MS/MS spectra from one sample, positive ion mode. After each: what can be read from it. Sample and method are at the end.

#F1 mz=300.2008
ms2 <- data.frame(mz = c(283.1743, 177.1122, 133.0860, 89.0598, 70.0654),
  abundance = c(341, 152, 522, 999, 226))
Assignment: Composition C12H30NO7+; not identified further. Class: Organooxygen compounds. Estimated probability 1.00. tR 1.3 min.
Peak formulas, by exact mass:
89.0598 C4H9O2+
133.0860 C6H13O3+
283.1743 C12H27O7+

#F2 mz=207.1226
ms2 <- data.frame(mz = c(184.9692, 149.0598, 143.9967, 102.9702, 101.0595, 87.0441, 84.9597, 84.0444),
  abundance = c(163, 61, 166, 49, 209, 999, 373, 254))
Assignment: C9H19O5+; most likely C9H18O5 as [M+H]+. No structure assigned. Estimated probability 0.95. tR 1.9 min.
Peak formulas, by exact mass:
87.0441 C4H7O2+
101.0595 C5H9O2+

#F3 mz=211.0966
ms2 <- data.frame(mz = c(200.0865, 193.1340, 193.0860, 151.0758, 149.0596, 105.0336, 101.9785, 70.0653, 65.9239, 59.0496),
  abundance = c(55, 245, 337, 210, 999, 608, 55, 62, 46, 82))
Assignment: C11H15O4+; most likely C11H14O4 as [M+H]+. No structure assigned. Estimated probability 0.78. tR 2.0 min.
Peak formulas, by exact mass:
59.0496 C3H7O+
105.0336 C7H5O+
149.0596 C9H9O2+
151.0758 C9H11O2+
193.0860 C11H13O3+
Ranked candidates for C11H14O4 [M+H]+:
2-(2-Hydroxyethoxy)ethyl benzoate, O=C(OCCOCCO)c1ccccc1: 0.46
other: 0.54

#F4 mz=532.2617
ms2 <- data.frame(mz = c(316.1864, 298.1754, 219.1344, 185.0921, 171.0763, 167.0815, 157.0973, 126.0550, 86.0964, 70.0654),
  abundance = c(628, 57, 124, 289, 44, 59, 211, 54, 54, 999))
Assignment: C22H38N5O10+; most likely C22H37N5O10 as [M+H]+. No structure assigned. Class: Polypeptides. Estimated probability 0.99. tR 2.1 min.
Peak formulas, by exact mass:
70.0654 C4H8N+
86.0964 C5H12N+
126.0550 C6H8NO2+
157.0973 C7H13N2O2+
167.0815 C8H11N2O2+
171.0763 C7H11N2O3+
185.0921 C8H13N2O3+
219.1344 C9H19N2O4+
298.1754 C14H24N3O4+
316.1864 C14H26N3O5+

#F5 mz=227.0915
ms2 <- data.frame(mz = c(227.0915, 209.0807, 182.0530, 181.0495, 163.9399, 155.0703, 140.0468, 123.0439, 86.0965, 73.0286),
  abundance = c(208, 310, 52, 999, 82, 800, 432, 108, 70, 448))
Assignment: C11H15O5+; most likely C11H14O5 as [M+H]+. No structure assigned. Class: Organooxygen compounds. Estimated probability 1.00. tR 2.3 min.
Peak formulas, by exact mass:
73.0286 C3H5O2+
123.0439 C7H7O2+
140.0468 C7H8O3+•
155.0703 C8H11O3+
181.0495 C9H9O4+
209.0807 C11H13O4+
227.0915 C11H15O5+ (precursor)
Ranked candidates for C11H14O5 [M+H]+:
COc1cc(C(=O)CCO)cc(OC)c1O: 0.34
3-hydroxy-1-(3-hydroxy-4,5-dimethoxyphenyl)propan-1-one, COc1cc(C(=O)CCO)cc(O)c1OC: 0.04
other: 0.62

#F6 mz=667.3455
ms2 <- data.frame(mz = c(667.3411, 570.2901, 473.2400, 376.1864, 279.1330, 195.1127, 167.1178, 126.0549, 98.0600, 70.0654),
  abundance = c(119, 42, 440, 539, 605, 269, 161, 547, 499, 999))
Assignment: C34H47N6O8+; most likely C34H46N6O8 as [M+H]+. No structure assigned. Estimated probability 0.99. tR 2.5 min.
Peak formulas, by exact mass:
70.0654 C4H8N+
98.0600 C5H8NO+
126.0549 C6H8NO2+
167.1178 C9H15N2O+
195.1127 C10H15N2O2+
376.1864 C19H26N3O5+
473.2400 C24H33N4O6+
570.2901 C29H40N5O7+
667.3411 C34H47N6O8+ (precursor)
Ranked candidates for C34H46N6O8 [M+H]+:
O=C(O)C(Cc1ccc(O)cc1)NC(=O)C1CCCN1C(=O)C1CCCN1C(=O)C1CCCN1C(=O)C1CCCN1C(=O)C1CCCN1 (in silico): 0.21
other: 0.79

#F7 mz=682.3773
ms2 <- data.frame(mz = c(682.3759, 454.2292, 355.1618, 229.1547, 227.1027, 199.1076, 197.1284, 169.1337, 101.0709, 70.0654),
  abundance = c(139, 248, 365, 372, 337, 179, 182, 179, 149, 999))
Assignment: C31H52N7O10+; most likely C31H51N7O10 as [M+H]+. No structure assigned. Class: Carboxylic acids and derivatives. Estimated probability 0.93. tR 2.5 min.
Peak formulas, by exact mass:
70.0654 C4H8N+
101.0709 C4H9N2O+
169.1337 C9H17N2O+
197.1284 C10H17N2O2+
199.1076 C9H15N2O3+
227.1027 C10H15N2O4+
229.1547 C11H21N2O3+
355.1618 C15H23N4O6+
454.2292 C20H32N5O7+
682.3759 C31H52N7O10+ (precursor)

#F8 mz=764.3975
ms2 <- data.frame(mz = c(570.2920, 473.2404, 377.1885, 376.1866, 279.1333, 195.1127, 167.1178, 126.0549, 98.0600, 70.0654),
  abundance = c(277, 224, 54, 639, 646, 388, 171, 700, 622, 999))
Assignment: C39H54N7O9+; most likely C39H53N7O9 as [M+H]+. No structure assigned. Estimated probability 0.93. tR 2.6 min.
Peak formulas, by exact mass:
70.0654 C4H8N+
98.0600 C5H8NO+
126.0549 C6H8NO2+
167.1178 C9H15N2O+
195.1127 C10H15N2O2+
279.1333 C14H19N2O4+
473.2404 C24H33N4O6+
570.2920 C29H40N5O7+
Ranked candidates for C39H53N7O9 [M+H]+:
O=C(O)C(Cc1ccc(O)cc1)NC(=O)C1CCCN1C(=O)C1CCCN1C(=O)C1CCCN1C(=O)C1CCCN1C(=O)C1CCCN1C(=O)C1CCCN1 (in silico): 0.21
other: 0.79

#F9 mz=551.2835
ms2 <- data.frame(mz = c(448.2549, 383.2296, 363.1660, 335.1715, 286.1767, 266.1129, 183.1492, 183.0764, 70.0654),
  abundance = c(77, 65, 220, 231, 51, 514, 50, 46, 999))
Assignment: C25H39N6O8+; most likely C25H38N6O8 as [M+H]+. No structure assigned. Estimated probability 0.99. tR 2.7 min.
Peak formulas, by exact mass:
70.0654 C4H8N+
183.0764 C8H11N2O3+
183.1492 C10H19N2O+
266.1129 C12H16N3O4+
286.1767 C13H24N3O4+
335.1715 C16H23N4O4+
363.1660 C17H23N4O5+
383.2296 C18H31N4O5+
448.2549 C22H34N5O5+

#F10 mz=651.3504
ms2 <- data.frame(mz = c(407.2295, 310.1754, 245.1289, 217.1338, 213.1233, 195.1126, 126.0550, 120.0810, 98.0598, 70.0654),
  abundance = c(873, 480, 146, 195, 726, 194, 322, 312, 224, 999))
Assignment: C34H47N6O7+; most likely C34H46N6O7 as [M+H]+. No structure assigned. Class: Polypeptides. Estimated probability 0.99. tR 2.7 min.
Peak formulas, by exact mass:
70.0654 C4H8N+
98.0598 C5H8NO+
120.0810 C8H10N+
126.0550 C6H8NO2+
195.1126 C10H15N2O2+
213.1233 C10H17N2O3+
217.1338 C13H17N2O+
245.1289 C14H17N2O2+
310.1754 C15H24N3O4+
407.2295 C20H31N4O5+
Ranked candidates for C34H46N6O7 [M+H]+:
NC(Cc1ccccc1)C(=O)N1CCCC1C(=O)N1CCCC1C(=O)N1CCCC1C(=O)N1CCCC1C(=O)N1CCCC1C(=O)O (in silico): 0.15
other: 0.85

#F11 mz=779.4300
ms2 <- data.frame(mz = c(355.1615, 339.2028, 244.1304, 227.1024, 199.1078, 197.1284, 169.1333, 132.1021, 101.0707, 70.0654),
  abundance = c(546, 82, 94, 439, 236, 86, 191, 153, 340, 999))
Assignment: C36H59N8O11+; most likely C36H58N8O11 as [M+H]+. No structure assigned. Estimated probability 0.97. tR 2.7 min.
Peak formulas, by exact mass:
70.0654 C4H8N+
101.0707 C4H9N2O+
132.1021 C6H14NO2+
169.1333 C9H17N2O+
197.1284 C10H17N2O2+
199.1078 C9H15N2O3+
227.1024 C10H15N2O4+
244.1304 C11H14N7+

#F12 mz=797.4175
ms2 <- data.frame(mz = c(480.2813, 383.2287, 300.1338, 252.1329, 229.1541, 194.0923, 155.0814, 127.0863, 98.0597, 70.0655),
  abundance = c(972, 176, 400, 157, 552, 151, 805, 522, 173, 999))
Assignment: C39H57N8O10+; most likely C39H56N8O10 as [M+H]+. No structure assigned. Class: Polypeptides. Estimated probability 0.94. tR 3.1 min.
Peak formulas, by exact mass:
70.0655 C4H8N+
98.0597 C5H8NO+
127.0863 C6H11N2O+
155.0814 C7H11N2O2+
194.0923 C9H12N3O2+
229.1541 C11H21N2O3+
252.1329 C10H16N6O2+•
300.1338 C16H18N3O3+

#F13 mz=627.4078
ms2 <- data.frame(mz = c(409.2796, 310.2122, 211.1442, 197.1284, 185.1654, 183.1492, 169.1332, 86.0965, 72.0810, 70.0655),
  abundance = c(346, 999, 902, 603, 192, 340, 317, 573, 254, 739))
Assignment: C30H55N6O8+; most likely C30H54N6O8 as [M+H]+. No structure assigned. Estimated probability 0.99. tR 3.1 min.
Peak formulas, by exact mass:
70.0655 C4H8N+
72.0810 C4H10N+
86.0965 C5H12N+
169.1332 C9H17N2O+
183.1492 C10H19N2O+
185.1654 C10H21N2O+
197.1284 C10H17N2O2+
211.1442 C11H19N2O2+
310.2122 C16H28N3O3+

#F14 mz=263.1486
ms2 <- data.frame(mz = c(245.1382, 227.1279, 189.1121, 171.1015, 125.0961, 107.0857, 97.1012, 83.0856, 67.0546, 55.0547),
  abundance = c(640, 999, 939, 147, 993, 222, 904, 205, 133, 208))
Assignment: Tentative: MG 9:1;O2 (C12H22O6, [M+H]+). tR 3.1 min.
Peak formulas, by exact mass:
55.0547 C4H7+
67.0546 C5H7+
83.0856 C6H11+
97.1012 C7H13+
107.0857 C8H11+
125.0961 C8H13O+
171.1015 C9H15O3+
189.1121 C9H17O4+
227.1279 C12H19O4+
245.1382 C12H21O5+

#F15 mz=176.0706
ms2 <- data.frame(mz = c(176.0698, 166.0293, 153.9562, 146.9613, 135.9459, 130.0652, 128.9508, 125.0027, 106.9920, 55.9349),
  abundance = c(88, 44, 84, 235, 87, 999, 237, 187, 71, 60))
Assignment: C10H9NO2, seen as [M+H]+; assigned to Indole-3-acetic acid, O=C(O)Cc1c[nH]c2ccccc12. Class: Indoles and derivatives. Estimated probability 0.90. tR 3.1 min.
Peak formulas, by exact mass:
130.0652 C9H8N+ indolylmethyl (quinolinium)
176.0698 C10H10NO2+ (precursor)
Ranked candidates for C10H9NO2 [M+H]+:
Indole-3-acetic acid, O=C(O)Cc1c[nH]c2ccccc12: 0.90
other: 0.10

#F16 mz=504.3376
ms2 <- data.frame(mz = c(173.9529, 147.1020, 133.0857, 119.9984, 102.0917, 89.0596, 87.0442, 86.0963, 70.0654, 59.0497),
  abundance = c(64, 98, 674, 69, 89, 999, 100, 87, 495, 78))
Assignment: Composition C22H50NO11+; not identified further. Class: Organooxygen compounds. Estimated probability 1.00. tR 3.1 min.
Peak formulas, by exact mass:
59.0497 C3H7O+
87.0442 C4H7O2+
89.0596 C4H9O2+
133.0857 C6H13O3+
147.1020 C7H15O3+

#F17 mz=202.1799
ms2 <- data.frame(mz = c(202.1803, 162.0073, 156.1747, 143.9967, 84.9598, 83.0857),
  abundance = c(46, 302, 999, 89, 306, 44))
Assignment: C11H24NO2+; most likely C11H23NO2 as [M+H]+. No structure assigned. Class: Carboxylic acids and derivatives. Estimated probability 0.99. tR 3.9 min.
Peak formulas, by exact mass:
83.0857 C6H11+
156.1747 C10H22N+
202.1803 C11H24NO2+ (precursor)
Ranked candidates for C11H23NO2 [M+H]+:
2-aminoundecanoic acid, CCCCCCCCCC(N)C(=O)O: 0.45
CC(C)CCCCCCC(N)C(=O)O (in silico): 0.07
other: 0.48

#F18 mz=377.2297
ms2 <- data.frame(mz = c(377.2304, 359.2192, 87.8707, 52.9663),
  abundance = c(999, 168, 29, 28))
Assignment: Composition C20H34NaO5+; not identified further. Estimated probability 0.91. tR 4.4 min.
Peak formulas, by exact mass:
359.2192 C20H32NaO4+
377.2304 C20H34NaO5+ (precursor)

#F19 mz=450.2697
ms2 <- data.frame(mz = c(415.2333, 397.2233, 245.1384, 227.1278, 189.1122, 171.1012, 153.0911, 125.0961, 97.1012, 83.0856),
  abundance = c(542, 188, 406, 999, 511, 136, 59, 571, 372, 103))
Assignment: Tentative composition C21H40NO9+. tR 4.6 min.
Peak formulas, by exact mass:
83.0856 C6H11+
97.1012 C7H13+
125.0961 C8H13O+
153.0911 C9H13O2+
171.1012 C9H15O3+
189.1122 C9H17O4+
227.1278 C12H19O4+
245.1384 C12H21O5+
397.2233 C21H33O7+
415.2333 C21H35O8+

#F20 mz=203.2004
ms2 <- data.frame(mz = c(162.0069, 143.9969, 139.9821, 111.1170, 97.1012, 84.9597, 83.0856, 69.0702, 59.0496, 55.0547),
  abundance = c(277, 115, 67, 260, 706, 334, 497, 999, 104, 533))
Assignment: C12H27O2+; most likely C12H26O2 as [M+H]+. No structure assigned. Estimated probability 0.98. tR 4.8 min.
Peak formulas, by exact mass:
55.0547 C4H7+
59.0496 C3H7O+
69.0702 C5H9+
83.0856 C6H11+
97.1012 C7H13+
111.1170 C8H15+

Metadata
Sample origin: Homo sapiens
Mass spectrometer: Q Exactive
Preparation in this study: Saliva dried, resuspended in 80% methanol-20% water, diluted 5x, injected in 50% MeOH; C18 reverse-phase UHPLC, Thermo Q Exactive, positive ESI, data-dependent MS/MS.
Extract: 80% methanol
Time: 16:00 h
Material: saliva
Project: SEED - Saliva Dataset
